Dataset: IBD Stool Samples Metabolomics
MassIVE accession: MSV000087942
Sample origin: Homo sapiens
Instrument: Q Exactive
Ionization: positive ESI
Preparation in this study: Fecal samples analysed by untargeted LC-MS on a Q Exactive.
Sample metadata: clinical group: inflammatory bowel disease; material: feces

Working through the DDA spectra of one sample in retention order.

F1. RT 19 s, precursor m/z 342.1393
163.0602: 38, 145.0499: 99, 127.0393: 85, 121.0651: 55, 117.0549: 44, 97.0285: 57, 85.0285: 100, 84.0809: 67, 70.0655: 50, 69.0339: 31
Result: The ion is C12H24NO10+.
Fragment ions: 163.0602 C6H11O5+; 145.0499 C6H9O4+; 127.0393 C6H7O3+; 121.0651 C8H9O+; 117.0549 C5H9O3+; 97.0285 C5H5O2+; 85.0285 C4H5O2+; 69.0339 C4H5O+

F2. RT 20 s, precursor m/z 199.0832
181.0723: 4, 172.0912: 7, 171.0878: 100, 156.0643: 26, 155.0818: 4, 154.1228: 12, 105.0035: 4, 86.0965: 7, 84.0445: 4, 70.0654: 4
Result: Ion C7H11N4O3+, likely [M+H]+ of C7H10N4O3; structure open.
Fragment ions: 181.0723 C7H9N4O2+ (H2O lost); 171.0878 C6H11N4O2+ (CO lost); 156.0643 C5H8N4O2+•

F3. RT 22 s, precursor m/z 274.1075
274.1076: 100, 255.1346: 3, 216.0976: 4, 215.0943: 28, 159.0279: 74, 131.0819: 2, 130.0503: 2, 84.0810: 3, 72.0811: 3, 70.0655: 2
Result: Not annotated.

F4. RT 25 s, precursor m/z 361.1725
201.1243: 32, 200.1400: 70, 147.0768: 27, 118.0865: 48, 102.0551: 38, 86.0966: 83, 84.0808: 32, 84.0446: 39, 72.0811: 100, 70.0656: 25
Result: Ion C14H25N4O7+, likely [M+H]+ of C14H24N4O7; structure open.
Fragment ions: 201.1243 C9H17N2O3+; 200.1400 C9H18N3O2+; 147.0768 C5H11N2O3+; 118.0865 C5H12NO2+; 102.0551 C4H8NO2+; 86.0966 C5H12N+; 84.0808 C5H10N+; 84.0446 C4H6NO+; 72.0811 C4H10N+; 70.0656 C4H8N+

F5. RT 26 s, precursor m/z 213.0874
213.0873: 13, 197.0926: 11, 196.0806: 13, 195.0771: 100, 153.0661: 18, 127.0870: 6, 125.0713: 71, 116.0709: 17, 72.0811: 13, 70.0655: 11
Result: Ion C9H13N2O4+, likely [M+H]+ of C9H12N2O4; structure open.
Fragment ions: 213.0873 C9H13N2O4+ (precursor); 195.0771 C9H11N2O3+ (H2O lost); 153.0661 C7H9N2O2+ (C2H4O2 lost); 127.0870 C6H11N2O+ (C3H2O3 lost); 125.0713 C6H9N2O+ (C3H4O3 lost); 116.0709 C5H10NO2+ (C4H3NO2 lost); 72.0811 C4H10N+; 70.0655 C4H8N+
Structure candidates for C9H12N2O4 [M+H]+, most likely first: 0.13 O=C(O)CC1NC(=O)C2CCCN2C1=O; 0.87 something else

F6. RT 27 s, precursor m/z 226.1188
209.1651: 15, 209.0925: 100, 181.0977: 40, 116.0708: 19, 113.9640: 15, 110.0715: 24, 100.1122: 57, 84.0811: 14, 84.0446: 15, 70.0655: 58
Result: Ion C10H16N3O3+, likely [M+H]+ of C10H15N3O3; structure open. Likely class: Carboxylic acids and derivatives.
Fragment ions: 209.0925 C10H13N2O3+ (NH3 lost); 181.0977 C9H13N2O2+ (CH3NO lost); 116.0708 C5H10NO2+; 110.0715 C5H8N3+; 100.1122 C6H14N+; 84.0811 C5H10N+; 84.0446 C4H6NO+; 70.0655 C4H8N+

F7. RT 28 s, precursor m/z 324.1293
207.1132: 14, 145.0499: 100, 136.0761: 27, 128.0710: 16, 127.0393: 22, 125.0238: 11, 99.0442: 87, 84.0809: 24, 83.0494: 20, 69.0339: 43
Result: The ion is C12H22NO9+.
Fragment ions: 145.0499 C6H9O4+; 127.0393 C6H7O3+; 125.0238 C6H5O3+; 99.0442 C5H7O2+; 83.0494 C5H7O+; 69.0339 C4H5O+

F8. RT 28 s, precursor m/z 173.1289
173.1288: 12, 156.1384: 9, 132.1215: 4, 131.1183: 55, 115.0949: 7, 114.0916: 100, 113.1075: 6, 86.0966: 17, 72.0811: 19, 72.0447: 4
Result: The ion is C8H17N2O2+. May be an in-source fragment.
Fragment ions: 173.1288 C8H17N2O2+ (precursor); 131.1183 C6H15N2O+ (C2H2O lost); 114.0916 C6H12NO+ (C2H5NO lost); 113.1075 C6H13N2+ (C2H4O2 lost); 86.0966 C5H12N+ (C3H5NO2 lost); 72.0811 C4H10N+

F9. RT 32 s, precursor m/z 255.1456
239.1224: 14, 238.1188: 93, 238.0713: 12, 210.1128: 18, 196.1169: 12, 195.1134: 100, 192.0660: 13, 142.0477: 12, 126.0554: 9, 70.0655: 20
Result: The ion is C11H19N4O3+.
Fragment ions: 238.1188 C11H16N3O3+ (NH3 lost); 195.1134 C10H15N2O2+ (CH4N2O lost); 126.0554 C6H8NO2+; 70.0655 C4H8N+

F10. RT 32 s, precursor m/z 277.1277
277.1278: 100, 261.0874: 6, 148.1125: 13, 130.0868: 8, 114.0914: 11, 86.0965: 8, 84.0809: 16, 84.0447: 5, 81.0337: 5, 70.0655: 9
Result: The ion is C11H18N4NaO3+. Another ion of the same compound would help confirm this.
Fragment ions: 277.1278 C11H18N4NaO3+ (precursor); 148.1125 C10H14N+; 130.0868 C6H12NO2+; 114.0914 C6H12NO+; 86.0965 C5H12N+; 84.0809 C5H10N+; 84.0447 C4H6NO+; 81.0337 C5H5O+; 70.0655 C4H8N+

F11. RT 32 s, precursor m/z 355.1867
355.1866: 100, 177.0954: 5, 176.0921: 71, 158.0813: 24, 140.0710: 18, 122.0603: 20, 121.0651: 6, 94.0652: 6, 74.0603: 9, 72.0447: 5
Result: Ion C17H27N2O6+, likely [M+H]+ of C17H26N2O6; structure open.
Fragment ions: 355.1866 C17H27N2O6+ (precursor); 176.0921 C7H14NO4+; 158.0813 C7H12NO3+; 140.0710 C7H10NO2+; 122.0603 C7H8NO+; 121.0651 C8H9O+; 94.0652 C6H8N+; 74.0603 C3H8NO+; 72.0447 C3H6NO+

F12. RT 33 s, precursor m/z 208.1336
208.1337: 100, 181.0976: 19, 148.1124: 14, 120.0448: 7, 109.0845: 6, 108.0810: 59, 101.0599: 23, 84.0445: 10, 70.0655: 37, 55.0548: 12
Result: The ion is C12H18NO2+.
Fragment ions: 208.1337 C12H18NO2+ (precursor); 148.1124 C10H14N+ (C2H4O2 lost); 120.0448 C7H6NO+ (C5H12O lost); 108.0810 C7H10N+; 101.0599 C5H9O2+; 84.0445 C4H6NO+; 70.0655 C4H8N+; 55.0548 C4H7+

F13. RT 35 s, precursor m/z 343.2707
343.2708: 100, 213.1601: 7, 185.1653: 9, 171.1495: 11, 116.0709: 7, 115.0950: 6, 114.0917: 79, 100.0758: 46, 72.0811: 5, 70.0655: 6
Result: Ion C17H35N4O3+, likely [M+H]+ of C17H34N4O3; structure open.
Fragment ions: 343.2708 C17H35N4O3+ (precursor); 213.1601 C11H21N2O2+; 185.1653 C10H21N2O+; 171.1495 C9H19N2O+; 116.0709 C5H10NO2+; 114.0917 C6H12NO+; 100.0758 C5H10NO+; 72.0811 C4H10N+; 70.0655 C4H8N+

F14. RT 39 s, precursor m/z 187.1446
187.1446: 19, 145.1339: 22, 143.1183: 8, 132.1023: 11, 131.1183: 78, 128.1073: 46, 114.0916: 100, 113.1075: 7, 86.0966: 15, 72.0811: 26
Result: Ion C9H19N2O2+, likely [M+H]+ of C9H18N2O2; structure open. Likely class: Carboxylic acids and derivatives.
Fragment ions: 187.1446 C9H19N2O2+ (precursor); 145.1339 C7H17N2O+ (C2H2O lost); 143.1183 C7H15N2O+ (C2H4O lost); 132.1023 C6H14NO2+ (C3H5N lost); 131.1183 C6H15N2O+ (C3H4O lost); 128.1073 C7H14NO+ (C2H5NO lost); 114.0916 C6H12NO+ (C3H7NO lost); 113.1075 C6H13N2+ (C3H6O2 lost); 86.0966 C5H12N+; 72.0811 C4H10N+
Structure candidates for C9H18N2O2 [M+H]+, most likely first: 0.23 N-(4-acetamidobutyl)propanamide, CCC(=O)NCCCCNC(C)=O (in silico); 0.77 something else

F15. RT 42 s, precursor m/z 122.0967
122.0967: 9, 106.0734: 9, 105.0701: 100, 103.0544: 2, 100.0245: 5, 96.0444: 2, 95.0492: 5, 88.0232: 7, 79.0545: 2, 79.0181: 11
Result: The ion is C8H12N+.
Fragment ions: 122.0967 C8H12N+ (precursor); 105.0701 C8H9+ (NH3 lost)

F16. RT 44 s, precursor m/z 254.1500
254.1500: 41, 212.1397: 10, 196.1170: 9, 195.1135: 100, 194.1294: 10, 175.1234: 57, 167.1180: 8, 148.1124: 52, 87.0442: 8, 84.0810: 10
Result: Tentative composition C12H20N3O3+.
Fragment ions: 254.1500 C12H20N3O3+ (precursor); 212.1397 C10H18N3O2+ (C2H2O lost); 195.1135 C10H15N2O2+ (C2H5NO lost); 194.1294 C10H16N3O+ (C2H4O2 lost); 175.1234 C11H15N2+ (CH5NO3 lost); 167.1180 C9H15N2O+ (C3H5NO2 lost); 148.1124 C10H14N+; 87.0442 C4H7O2+; 84.0810 C5H10N+

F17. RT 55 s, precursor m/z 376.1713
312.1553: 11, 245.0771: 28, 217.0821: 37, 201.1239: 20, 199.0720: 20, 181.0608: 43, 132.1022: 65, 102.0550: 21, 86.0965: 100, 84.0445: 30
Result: Ion C15H26N3O8+, likely [M+H]+ of C15H25N3O8; structure open.
Fragment ions: 312.1553 C14H22N3O5+ (CH2O2 + H2O lost); 245.0771 C9H13N2O6+; 217.0821 C8H13N2O5+; 201.1239 C9H17N2O3+; 199.0720 C8H11N2O4+; 181.0608 C8H9N2O3+; 132.1022 C6H14NO2+; 102.0550 C4H8NO2+; 86.0965 C5H12N+; 84.0445 C4H6NO+
Structure candidates for C15H25N3O8 [M+H]+, most likely first: 0.10 Asp-Glu-Leu, CC(C)CC(NC(=O)C(CCC(=O)O)NC(=O)C(N)CC(=O)O)C(=O)O; 0.07 Asp-Glu-Ile, CCC(C)C(NC(=O)C(CCC(=O)O)NC(=O)C(N)CC(=O)O)C(=O)O; 0.04 Glu-Asp-Ile, CCC(C)C(NC(=O)C(CC(=O)O)NC(=O)C(N)CCC(=O)O)C(=O)O; 0.79 something else

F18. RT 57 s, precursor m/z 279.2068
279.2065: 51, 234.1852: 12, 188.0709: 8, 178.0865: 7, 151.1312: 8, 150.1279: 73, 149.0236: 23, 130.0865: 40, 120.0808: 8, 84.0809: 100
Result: The ion is C16H27N2O2+.
Fragment ions: 279.2065 C16H27N2O2+ (precursor); 234.1852 C15H24NO+ (CH3NO lost); 178.0865 C10H12NO2+; 150.1279 C10H16N+; 130.0865 C6H12NO2+; 120.0808 C8H10N+; 84.0809 C5H10N+

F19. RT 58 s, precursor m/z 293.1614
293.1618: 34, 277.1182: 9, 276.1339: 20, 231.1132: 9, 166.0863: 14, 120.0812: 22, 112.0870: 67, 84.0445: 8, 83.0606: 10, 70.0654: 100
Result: Tentative composition C14H21N4O3+.
Fragment ions: 293.1618 C14H21N4O3+ (precursor); 276.1339 C14H18N3O3+ (NH3 lost); 231.1132 C13H15N2O2+ (CH6N2O lost); 166.0863 C9H12NO2+; 120.0812 C8H10N+; 112.0870 C5H10N3+; 84.0445 C4H6NO+; 83.0606 C4H7N2+; 70.0654 C4H8N+

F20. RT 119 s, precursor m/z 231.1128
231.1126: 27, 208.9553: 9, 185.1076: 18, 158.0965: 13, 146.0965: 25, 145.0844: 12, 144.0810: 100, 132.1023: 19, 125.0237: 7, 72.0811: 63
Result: Ion C13H15N2O2+, likely [M+H]+ of C13H14N2O2; structure open.
Fragment ions: 231.1126 C13H15N2O2+ (precursor); 185.1076 C12H13N2+ (CH2O2 lost); 158.0965 C11H12N+ (C2H3NO2 lost); 146.0965 C10H12N+ (C3H3NO2 lost); 144.0810 C10H10N+ (C3H5NO2 lost); 72.0811 C4H10N+
Structure candidates for C13H14N2O2 [M+H]+, most likely first: 0.15 CN1Cc2[nH]c3ccccc3c2CC1C(=O)O; 0.06 Cc1cccc2c3c([nH]c12)CNC(C(=O)O)C3; 0.05 Cc1ccc2[nH]c3c(c2c1)CC(C(=O)O)NC3; 0.74 something else

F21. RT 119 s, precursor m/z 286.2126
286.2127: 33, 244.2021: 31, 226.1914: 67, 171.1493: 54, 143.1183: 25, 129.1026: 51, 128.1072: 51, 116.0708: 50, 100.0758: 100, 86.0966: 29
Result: Ion C14H28N3O3+, likely [M+H]+ of C14H27N3O3; structure open. Likely class: Carboxylic acids and derivatives.
Fragment ions: 286.2127 C14H28N3O3+ (precursor); 244.2021 C12H26N3O2+ (C2H2O lost); 226.1914 C12H24N3O+ (C2H4O2 lost); 171.1493 C9H19N2O+; 143.1183 C7H15N2O+; 129.1026 C6H13N2O+; 128.1072 C7H14NO+; 116.0708 C5H10NO2+; 100.0758 C5H10NO+; 86.0966 C5H12N+

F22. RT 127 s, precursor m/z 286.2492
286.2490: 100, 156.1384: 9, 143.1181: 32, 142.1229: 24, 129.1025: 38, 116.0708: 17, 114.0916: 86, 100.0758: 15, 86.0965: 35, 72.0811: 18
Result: Tentative composition C15H32N3O2+.
Fragment ions: 286.2490 C15H32N3O2+ (precursor); 156.1384 C9H18NO+; 143.1181 C7H15N2O+; 142.1229 C8H16NO+; 129.1025 C6H13N2O+; 116.0708 C5H10NO2+; 114.0916 C6H12NO+; 100.0758 C5H10NO+; 86.0965 C5H12N+; 72.0811 C4H10N+

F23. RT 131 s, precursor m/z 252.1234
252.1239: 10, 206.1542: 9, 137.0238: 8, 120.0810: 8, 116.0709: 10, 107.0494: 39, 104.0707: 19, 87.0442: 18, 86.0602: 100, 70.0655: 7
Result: Ion C13H18NO4+, likely [M+H]+ of C13H17NO4; structure open.
Fragment ions: 252.1239 C13H18NO4+ (precursor); 137.0238 C7H5O3+; 120.0810 C8H10N+; 116.0709 C5H10NO2+; 107.0494 C7H7O+; 104.0707 C4H10NO2+; 87.0442 C4H7O2+; 86.0602 C4H8NO+; 70.0655 C4H8N+
Structure candidates for C13H17NO4 [M+H]+, most likely first: 0.21 O=C(O)CCCNC(=O)CCc1ccc(O)cc1 (in silico); 0.79 something else

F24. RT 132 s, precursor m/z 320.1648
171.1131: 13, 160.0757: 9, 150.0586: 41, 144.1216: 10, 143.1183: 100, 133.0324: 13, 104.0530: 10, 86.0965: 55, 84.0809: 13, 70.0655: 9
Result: Ion C13H26N3O4S+, likely [M+H]+ of C13H25N3O4S; structure open.
Fragment ions: 171.1131 C8H15N2O2+; 160.0757 C10H10NO+; 150.0586 C5H12NO2S+; 143.1183 C7H15N2O+; 133.0324 C5H9O2S+; 104.0530 C4H10NS+; 86.0965 C5H12N+; 84.0809 C5H10N+; 70.0655 C4H8N+
Structure candidates for C13H25N3O4S [M+H]+, most likely first: 0.21 Gly-Leu-Met, CSCCC(NC(=O)C(CC(C)C)NC(=O)CN)C(=O)O; 0.04 Gly-Ile-Met, CCC(C)C(NC(=O)CN)C(=O)NC(CCSC)C(=O)O; 0.75 something else

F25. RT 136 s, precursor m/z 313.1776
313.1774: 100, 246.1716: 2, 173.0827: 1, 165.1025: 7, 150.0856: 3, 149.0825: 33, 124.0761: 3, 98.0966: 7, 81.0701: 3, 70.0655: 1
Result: [M+H]+, C16H20N6O, CC1CCN(C(=O)CC#N)CC1N(C)c1ncnc2[nH]ccc12, Tofacitinib [level 2].
Fragment ions: 313.1774 C16H21N6O+ (precursor); 246.1716 C13H20N5+ (*N1CCC(C)C(N(C)c2ncnc3[nH]ccc23)C1); 173.0827 C9H9N4+; 165.1025 C9H13N2O+ (*C1CN(C(=O)CC#N)CCC1C); 149.0825 C7H9N4+ (*N(C)c1ncnc2[nH]ccc12); 124.0761 C7H10NO+; 98.0966 C6H12N+; 81.0701 C6H9+

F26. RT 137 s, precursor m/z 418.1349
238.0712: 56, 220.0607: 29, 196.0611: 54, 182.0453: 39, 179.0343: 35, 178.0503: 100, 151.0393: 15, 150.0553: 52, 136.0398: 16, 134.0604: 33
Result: The ion is C17H24NO11+.
Fragment ions: 238.0712 C11H12NO5+; 220.0607 C11H10NO4+; 196.0611 C9H10NO4+; 182.0453 C8H8NO4+; 179.0343 C9H7O4+; 178.0503 C9H8NO3+; 151.0393 C8H7O3+; 150.0553 C8H8NO2+; 136.0398 C7H6NO2+; 134.0604 C8H8NO+

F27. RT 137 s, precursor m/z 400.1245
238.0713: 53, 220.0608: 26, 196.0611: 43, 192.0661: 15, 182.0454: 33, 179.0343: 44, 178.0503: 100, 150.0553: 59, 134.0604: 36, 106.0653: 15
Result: The ion is C17H22NO10+.
Fragment ions: 238.0713 C11H12NO5+; 220.0608 C11H10NO4+; 196.0611 C9H10NO4+; 192.0661 C10H10NO3+; 182.0454 C8H8NO4+; 179.0343 C9H7O4+; 178.0503 C9H8NO3+; 150.0553 C8H8NO2+; 134.0604 C8H8NO+; 106.0653 C7H8N+

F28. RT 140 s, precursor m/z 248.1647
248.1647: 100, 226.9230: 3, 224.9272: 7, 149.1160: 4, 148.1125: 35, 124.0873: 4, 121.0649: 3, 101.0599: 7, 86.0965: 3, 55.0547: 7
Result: The ion is C15H22NO2+.
Fragment ions: 248.1647 C15H22NO2+ (precursor); 148.1125 C10H14N+; 121.0649 C8H9O+; 101.0599 C5H9O2+; 86.0965 C5H12N+; 55.0547 C4H7+

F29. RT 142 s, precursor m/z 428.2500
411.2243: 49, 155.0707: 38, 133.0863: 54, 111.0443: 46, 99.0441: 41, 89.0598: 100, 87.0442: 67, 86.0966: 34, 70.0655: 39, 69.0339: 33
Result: The ion is C18H38NO10+.
Fragment ions: 411.2243 C18H35O10+ (NH3 lost); 155.0707 C8H11O3+; 133.0863 C6H13O3+; 111.0443 C6H7O2+; 99.0441 C5H7O2+; 89.0598 C4H9O2+; 87.0442 C4H7O2+; 69.0339 C4H5O+

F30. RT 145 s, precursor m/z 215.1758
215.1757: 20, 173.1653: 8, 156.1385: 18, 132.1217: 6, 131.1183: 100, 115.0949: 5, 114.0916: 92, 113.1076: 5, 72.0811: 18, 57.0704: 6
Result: The ion is C11H23N2O2+.
Fragment ions: 215.1757 C11H23N2O2+ (precursor); 173.1653 C9H21N2O+ (C2H2O lost); 156.1385 C9H18NO+ (C2H5NO lost); 131.1183 C6H15N2O+ (C5H8O lost); 114.0916 C6H12NO+; 113.1076 C6H13N2+; 72.0811 C4H10N+; 57.0704 C4H9+
